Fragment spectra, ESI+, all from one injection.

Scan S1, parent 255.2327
* (67.0544, 0.17) [C5H7+]
* (69.0698, 0.42) [C5H9+]
* (79.0544, 0.28) [C6H7+]
* (81.0700, 0.47) [C6H9+]
* (83.0491, 0.13) [C5H7O+]
* (83.0852, 0.71) [C6H11+]
* (84.0931, 0.06)
* (85.1019, 0.11) [C6H13+]
* (91.0544, 0.18) [C7H7+]
* (93.0696, 0.78) [C7H9+]
* (94.0711, 0.06)
* (95.0852, 0.65) [C7H11+]
* (97.0643, 0.61) [C6H9O+]
* (97.1006, 0.40) [C7H13+]
* (98.0681, 0.07)
* (99.0795, 0.06) [C6H11O+]
* (101.0601, 0.07) [C5H9O2+]
* (107.0853, 0.83) [C8H11+]
* (109.1013, 0.32) [C8H13+]
* (111.0797, 0.19) [C7H11O+]
* (111.1169, 0.15) [C8H15+]
* (121.1015, 1.00) [C9H13+]
* (122.1028, 0.06)
* (123.0804, 0.06) [C8H11O+]
* (123.1175, 0.07) [C9H15+]
* (125.0963, 0.25) [C8H13O+]
* (135.1163, 0.80) [C10H15+]
* (136.1198, 0.06)
* (139.1120, 0.18) [C9H15O+]
* (149.1332, 0.59)
* (153.1273, 0.21) [C10H17O+]
* (163.1475, 0.28)
* (167.1434, 0.11) [C11H19O+]
* (177.1650, 0.18)
* (181.1583, 0.07) [C12H21O+]
* (219.2105, 0.10) [C16H27+]
Annotation: Composition C16H31O2+; not identified further. Class: Fatty Acyls. Eluted at 6.4 min.

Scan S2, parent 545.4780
* (83.0853, 0.06) [C6H11+]
* (85.1006, 0.03)
* (95.0853, 0.03)
* (97.0647, 0.05) [C6H9O+]
* (97.1011, 0.06) [C7H13+]
* (109.1011, 0.05) [C8H13+]
* (111.0800, 0.04) [C7H11O+]
* (111.1169, 0.04)
* (121.1007, 0.07) [C9H13+]
* (123.1166, 0.06) [C9H15+]
* (125.0959, 0.08) [C8H13O+]
* (129.0903, 0.05) [C7H13O2+]
* (135.1168, 0.15) [C10H15+]
* (137.1319, 0.04) [C10H17+]
* (139.1115, 0.12) [C9H15O+]
* (143.1063, 0.05) [C8H15O2+]
* (149.1321, 0.14) [C11H17+]
* (153.1277, 0.11) [C10H17O+]
* (157.1225, 0.06) [C9H17O2+]
* (163.1481, 0.12) [C12H19+]
* (167.1434, 0.11) [C11H19O+]
* (171.1382, 0.07) [C10H19O2+]
* (177.1647, 0.04) [C13H21+]
* (181.1592, 0.09) [C12H21O+]
* (185.1544, 0.06) [C11H21O2+]
* (195.1750, 0.04)
* (199.1698, 0.07) [C12H23O2+]
* (219.2111, 0.52) [C16H27+]
* (220.2149, 0.10)
* (237.2216, 0.75) [C16H29O+]
* (238.2253, 0.12)
* (255.2328, 1.00) [C16H31O2+]
* (256.2356, 0.20)
Annotation: Composition C32H65O6+; not identified further. Class: Fatty Acyls. Eluted at 6.5 min.

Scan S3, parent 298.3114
* (60.0444, 0.04) [C2H6NO+]
* (71.0851, 0.02) [C5H11+]
* (85.1029, 0.02)
* (88.0747, 0.02) [C4H10NO+]
* (97.0645, 0.02) [C6H9O+]
* (102.0916, 0.11) [C5H12NO+]
* (106.0723, 0.02)
* (109.0631, 0.02)
* (109.1018, 0.02) [C8H13+]
* (111.0787, 0.03)
* (116.1066, 0.03) [C6H14NO+]
* (121.1019, 0.02) [C9H13+]
* (125.0604, 0.02)
* (130.1232, 0.04) [C7H16NO+]
* (133.1008, 0.02)
* (139.1098, 0.02)
* (153.0926, 0.02)
* (165.0932, 0.02)
* (186.1038, 0.02)
* (221.1220, 0.02)
* (228.2335, 0.02) [C14H30NO+]
* (256.2686, 0.02)
* (298.3111, 1.00) [C19H40NO+ precursor]
Annotation: Composition C19H40NO+; not identified further. Eluted at 8.8 min.

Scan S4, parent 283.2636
* (67.0541, 0.13) [C5H7+]
* (69.0699, 0.49) [C5H9+]
* (71.0855, 0.12) [C5H11+]
* (79.0541, 0.32) [C6H7+]
* (81.0697, 0.54) [C6H9+]
* (83.0491, 0.15) [C5H7O+]
* (83.0856, 0.91) [C6H11+]
* (85.1010, 0.15) [C6H13+]
* (91.0540, 0.13) [C7H7+]
* (93.0696, 0.76) [C7H9+]
* (95.0855, 0.83) [C7H11+]
* (96.0892, 0.07)
* (97.0646, 0.54) [C6H9O+]
* (97.1010, 0.64) [C7H13+]
* (107.0853, 0.97) [C8H11+]
* (108.0891, 0.08)
* (109.1007, 0.49) [C8H13+]
* (111.0802, 0.34) [C7H11O+]
* (111.1168, 0.22) [C8H15+]
* (121.1009, 0.96) [C9H13+]
* (122.1037, 0.08)
* (123.1166, 0.12) [C9H15+]
* (125.0957, 0.36) [C8H13O+]
* (135.1170, 1.00) [C10H15+]
* (136.1197, 0.09)
* (139.1120, 0.38) [C9H15O+]
* (149.1322, 0.71) [C11H17+]
* (150.1360, 0.07)
* (153.1277, 0.27) [C10H17O+]
* (163.1479, 0.40)
* (167.1433, 0.16) [C11H19O+]
* (177.1640, 0.24)
* (181.1590, 0.11) [C12H21O+]
* (191.1807, 0.18)
* (205.1953, 0.07) [C15H25+]
* (247.2424, 0.21) [C18H31+]
Annotation: Composition C18H35O2+; not identified further. Class: Fatty Acyls. Eluted at 7.1 min.

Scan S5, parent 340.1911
* (60.0459, 0.04)
* (84.0811, 0.06) [C5H10N+]
* (97.0652, 0.05) [C6H9O+]
* (103.0534, 0.17) [C8H7+]
* (105.0331, 0.05) [C7H5O+]
* (109.0645, 0.05) [C7H9O+]
* (112.0753, 0.65) [C6H10NO+]
* (121.0663, 0.06)
* (131.0498, 1.00) [C9H7O+]
* (135.0462, 0.07)
* (136.0708, 0.05)
* (138.0904, 0.15) [C8H12NO+]
* (147.0818, 0.04)
* (161.0593, 0.30) [C10H9O2+]
* (163.0797, 0.09)
* (164.1071, 0.13) [C10H14NO+]
* (173.0647, 0.04)
* (178.1226, 0.05) [C11H16NO+]
* (179.1311, 0.31) [C11H17NO+•]
* (180.1343, 0.05)
* (181.0834, 0.04)
* (209.0801, 0.09)
* (340.1913, 0.31) [C21H26NO3+ precursor]
Annotation: Composition C21H26NO3+; not identified further. Class: Benzodioxoles. Eluted at 6.6 min.

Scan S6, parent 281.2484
* (67.0540, 0.13) [C5H7+]
* (69.0695, 0.22) [C5H9+]
* (79.0542, 0.18) [C6H7+]
* (81.0699, 0.59) [C6H9+]
* (83.0856, 0.49) [C6H11+]
* (91.0547, 0.24) [C7H7+]
* (93.0698, 0.38) [C7H9+]
* (95.0854, 1.00) [C7H11+]
* (97.0645, 0.14) [C6H9O+]
* (97.1008, 0.45) [C7H13+]
* (105.0694, 0.36) [C8H9+]
* (107.0854, 0.39) [C8H11+]
* (109.1009, 0.57) [C8H13+]
* (111.0799, 0.08) [C7H11O+]
* (111.1173, 0.09) [C8H15+]
* (119.0855, 0.46) [C9H11+]
* (121.1010, 0.28) [C9H13+]
* (123.0808, 0.08) [C8H11O+]
* (123.1169, 0.24) [C9H15+]
* (125.0964, 0.08) [C8H13O+]
* (133.1015, 0.53) [C10H13+]
* (134.1041, 0.07)
* (135.1163, 0.25) [C10H15+]
* (137.0961, 0.19) [C9H13O+]
* (137.1325, 0.12) [C10H17+]
* (147.1172, 0.45) [C11H15+]
* (148.1202, 0.08)
* (149.1328, 0.21) [C11H17+]
* (151.1116, 0.14) [C10H15O+]
* (161.1326, 0.30)
* (163.1483, 0.15) [C12H19+]
* (165.1283, 0.10) [C11H17O+]
* (175.1478, 0.17)
* (189.1635, 0.11)
* (219.2104, 0.07) [C16H27+]
* (245.2275, 0.14) [C18H29+]
Annotation: Composition C18H33O2+; not identified further. Class: Fatty Acyls. Eluted at 6.8 min.

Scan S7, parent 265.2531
* (67.0544, 0.13) [C5H7+]
* (69.0701, 0.27) [C5H9+]
* (79.0542, 0.33) [C6H7+]
* (81.0696, 0.51) [C6H9+]
* (83.0490, 0.07) [C5H7O+]
* (83.0854, 0.41) [C6H11+]
* (91.0546, 0.08) [C7H7+]
* (93.0696, 0.61) [C7H9+]
* (94.0724, 0.07)
* (95.0851, 1.00) [C7H11+]
* (96.0872, 0.08)
* (97.0653, 0.29) [C6H9O+]
* (97.1018, 0.29) [C7H13+]
* (99.0807, 0.06) [C6H11O+]
* (107.0855, 0.64) [C8H11+]
* (109.1006, 0.47) [C8H13+]
* (110.1039, 0.05)
* (111.0788, 0.14)
* (111.1181, 0.11)
* (121.1011, 0.72) [C9H13+]
* (123.1161, 0.16) [C9H15+]
* (125.0956, 0.17) [C8H13O+]
* (135.1169, 0.72) [C10H15+]
* (136.1194, 0.06)
* (137.1321, 0.08) [C10H17+]
* (139.1140, 0.18)
* (149.1325, 0.43) [C11H17+]
* (150.1350, 0.09)
* (153.1271, 0.07) [C10H17O+]
* (163.1483, 0.16) [C12H19+]
* (167.1459, 0.05)
* (177.1624, 0.09)
* (191.1777, 0.11)
* (205.1930, 0.07)
* (247.2420, 0.30) [C18H31+]
* (265.2547, 0.34) [C18H33O+ precursor]
Annotation: Composition C18H33O+; not identified further. Eluted at 7.2 min.

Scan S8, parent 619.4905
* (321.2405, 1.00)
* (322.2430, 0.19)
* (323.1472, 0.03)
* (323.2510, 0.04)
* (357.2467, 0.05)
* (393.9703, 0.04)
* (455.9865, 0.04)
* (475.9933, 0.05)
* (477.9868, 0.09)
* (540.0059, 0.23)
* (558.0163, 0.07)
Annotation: Composition C36H68NaO6+; not identified further. Eluted at 7.4 min.

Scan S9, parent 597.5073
* (83.0855, 0.22) [C6H11+]
* (97.0643, 0.10) [C6H9O+]
* (97.1011, 0.38) [C7H13+]
* (111.1156, 0.21)
* (123.0399, 0.19)
* (125.1334, 0.16)
* (133.0996, 0.14)
* (135.1178, 0.09)
* (137.0979, 0.12)
* (139.1120, 0.12) [C9H15O+]
* (147.1160, 0.15) [C11H15+]
* (149.1333, 0.12) [C11H17+]
* (161.1327, 0.22) [C12H17+]
* (163.1485, 0.14) [C12H19+]
* (165.0535, 0.12)
* (165.1289, 0.16)
* (165.1624, 0.12)
* (167.1414, 0.09)
* (175.1474, 0.21) [C13H19+]
* (179.1423, 0.17) [C12H19O+]
* (180.1040, 0.10)
* (181.0848, 0.17) [C10H13O3+]
* (193.1572, 0.14)
* (197.1535, 0.12) [C12H21O2+]
* (207.1732, 0.18) [C14H23O+]
* (209.0781, 0.21)
* (221.2301, 0.10)
* (225.1854, 0.10) [C14H25O2+]
* (245.2273, 0.64) [C18H29+]
* (246.2288, 0.20)
* (263.2370, 1.00) [C18H31O+]
* (264.2440, 0.15)
* (281.2482, 0.49) [C18H33O2+]
* (297.1260, 0.09)
* (301.1575, 0.18)
* (302.1595, 0.14)
Annotation: Composition C36H69O6+; not identified further. Class: Fatty Acyls. Eluted at 6.8 min.

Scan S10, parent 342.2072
* (84.0823, 0.05)
* (86.0961, 0.08) [C5H12N+]
* (93.0718, 0.04)
* (97.1041, 0.04)
* (98.0973, 0.04)
* (103.0526, 0.05)
* (105.0326, 0.04) [C7H5O+]
* (107.0883, 0.03)
* (109.0995, 0.05)
* (111.0785, 0.04)
* (112.0755, 0.14) [C6H10NO+]
* (123.0808, 0.03)
* (131.0475, 0.06)
* (135.0442, 1.00) [C8H7O2+]
* (135.0817, 0.03)
* (136.0469, 0.07)
* (137.0586, 0.04)
* (138.0896, 0.10)
* (145.0636, 0.04)
* (149.0585, 0.04)
* (159.0473, 0.04)
* (161.0596, 0.09) [C10H9O2+]
* (163.0761, 0.07) [C10H11O2+]
* (166.1191, 0.04)
* (171.1165, 0.04) [C13H15+]
* (181.0833, 0.04)
* (187.0733, 0.05)
* (199.1125, 0.06) [C14H15O+]
* (211.0910, 0.03)
* (220.1714, 0.04)
* (229.1203, 0.08)
* (342.2076, 0.35) [C21H28NO3+ precursor]
Annotation: Composition C21H28NO3+; not identified further. Class: Benzodioxoles. Eluted at 6.7 min.

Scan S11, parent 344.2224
* (86.0956, 0.08) [C5H12N+ from *N1CCCCC1]
* (112.0753, 0.12) [C6H10NO+ from *C(=O)N1CCCCC1]
* (131.0486, 0.03) [C9H7O+]
* (135.0438, 1.00) [C8H7O2+]
* (136.0477, 0.10)
* (140.1077, 0.03) [C8H14NO+ from *CCC(=O)N1CCCCC1]
* (222.1857, 0.05) [C14H24NO+ from *C=CCCCCCCC(=O)N1CCCCC1]
* (344.2219, 0.23) [C21H30NO3+ precursor]
Annotation: Piperolein B, C21H29NO3, [M+H]+, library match (level 2). SMILES O=C(CCCCCCC=Cc1ccc2c(c1)OCO2)N1CCCCC1. Eluted at 6.9 min.

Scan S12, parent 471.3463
* (95.0847, 0.04) [C7H11+]
* (107.0857, 0.03) [C8H11+]
* (109.1008, 0.03) [C8H13+]
* (119.0837, 0.03)
* (121.1002, 0.05) [C9H13+]
* (123.1160, 0.02) [C9H15+]
* (135.0810, 0.02) [C9H11O+]
* (135.1161, 0.07) [C10H15+]
* (149.0962, 0.02) [C10H13O+]
* (149.1325, 0.02) [C11H17+]
* (161.1319, 0.02) [C12H17+]
* (163.1492, 0.03)
* (165.0920, 0.02)
* (173.1336, 0.02)
* (175.1497, 0.06)
* (176.1525, 0.02)
* (177.1631, 0.03) [C13H21+]
* (189.1644, 0.08) [C14H21+]
* (191.1836, 0.02)
* (199.1499, 0.02)
* (211.0941, 0.02)
* (217.1584, 0.05) [C15H21O+]
* (218.1644, 0.02)
* (235.1704, 0.12) [C15H23O2+]
* (263.1666, 0.04)
* (271.2073, 0.04)
* (277.1794, 0.02)
* (291.1949, 0.02)
* (299.2040, 0.02)
* (317.2115, 0.12) [C20H29O3+]
* (318.2167, 0.04)
* (407.3369, 0.04)
* (425.3401, 0.04) [C29H45O2+]
* (435.3248, 0.02) [C30H43O2+]
* (453.3372, 0.03) [C30H45O3+]
* (471.3473, 1.00) [C30H47O4+ precursor]
Annotation: [M+H]+, C30H46O4, C1CC(C)(C(=O)O)CC2C3=CC(=O)C4C5(C)CCC(O)C(C)(C)C5CCC4(C)C3(C)CCC12C, enoxolone [level 2] Could also be CC1(C(=O)O)CCC2(C)CCC3(C)C(=C2C1)CC(=O)C1C2(C)CCC(O)C(C)(C)C2CCC13C. Belongs to Prenol lipids. Eluted at 6.9 min.

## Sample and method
Sample origin: Homo sapiens
Acquired on: maXis
Preparation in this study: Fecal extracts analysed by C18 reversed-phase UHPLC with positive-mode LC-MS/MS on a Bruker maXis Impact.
Sample: method: C18 RP-UHPLC, positive mode, Bruker maXis Impact; time: post supplementation; treatment: ketone supplementation with ketogenic diet; material: feces
Project: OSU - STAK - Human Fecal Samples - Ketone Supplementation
